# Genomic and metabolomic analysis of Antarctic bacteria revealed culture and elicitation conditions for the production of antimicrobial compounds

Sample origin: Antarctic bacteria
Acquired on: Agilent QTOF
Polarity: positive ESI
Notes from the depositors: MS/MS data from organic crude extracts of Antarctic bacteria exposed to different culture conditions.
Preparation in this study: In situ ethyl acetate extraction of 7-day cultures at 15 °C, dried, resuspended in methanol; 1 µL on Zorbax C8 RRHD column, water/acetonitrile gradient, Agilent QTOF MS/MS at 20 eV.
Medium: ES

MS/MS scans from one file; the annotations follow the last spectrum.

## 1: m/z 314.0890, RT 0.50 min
55.0248=0.11, 69.0327=0.20 C4H5O+, 72.9357=0.11, 86.9902=0.13 C3H3OS+, 92.0227=0.15 C4H2N3+, 93.0288=0.15, 94.0389=0.10 C4H4N3+, 103.0163=0.30, 119.0344=1.00, 120.0313=0.10, 120.0411=0.25, 131.9530=0.15, 136.0591=0.34 C4H10NO4+, 241.8167=0.13
## 2: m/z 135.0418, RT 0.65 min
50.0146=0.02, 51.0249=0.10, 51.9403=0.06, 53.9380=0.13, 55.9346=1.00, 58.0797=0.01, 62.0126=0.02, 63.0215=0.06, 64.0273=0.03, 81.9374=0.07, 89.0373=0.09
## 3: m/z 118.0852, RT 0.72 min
50.0146=0.04, 55.9348=0.11, 57.0595=0.19, 58.0640=1.00 C3H8N+ loss of C2H4O2
## 4: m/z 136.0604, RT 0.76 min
51.0091=0.08, 53.0131=0.07 C2HN2+ loss of C3H5N3, 53.9380=0.02, 55.0282=0.20 C2H3N2+ loss of C3H3N3, 55.9336=0.58, 64.0250=0.03, 65.0133=1.00 C3HN2+ loss of C2H5N3, 67.0276=0.06 C3H3N2+ loss of C2H3N3, 77.0123=0.12 C4HN2+ loss of CH5N3, 119.0363=0.05 C5H3N4+ loss of NH3
## 5: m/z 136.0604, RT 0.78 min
55.0280=0.29 C2H3N2+ loss of C3H3N3, 55.9350=0.25, 56.0381=0.02, 63.9415=0.05, 65.0128=1.00 C3HN2+ loss of C2H5N3, 66.0124=0.07, 67.0284=0.21 C3H3N2+ loss of C2H3N3, 77.0101=0.10, 92.0212=0.12

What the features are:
1 (314.0890): Ion C11H16N5O4S+, likely [M+H]+ of C11H15N5O4S; structure open.
Candidates for C11H15N5O4S [M+H]+, with the chance of each: 5'-Deoxy-5'-(methylsulfinyl)adenosine, C[S+]([O-])CC1OC(n2cnc3c(N)ncnc32)C(O)C1O (21%); not listed (79%)
2 (135.0418): No annotation.
3 (118.0852): Ion formula C5H12NO2+; adduct and structure open.
4 (136.0604): Ion formula C5H6N5+; adduct and structure open.
5 (136.0604): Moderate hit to Adenine, Nc1nc[nH]c2ncnc1-2; C5H5N5 as [M+H]+. The formula is firmer than the structure.
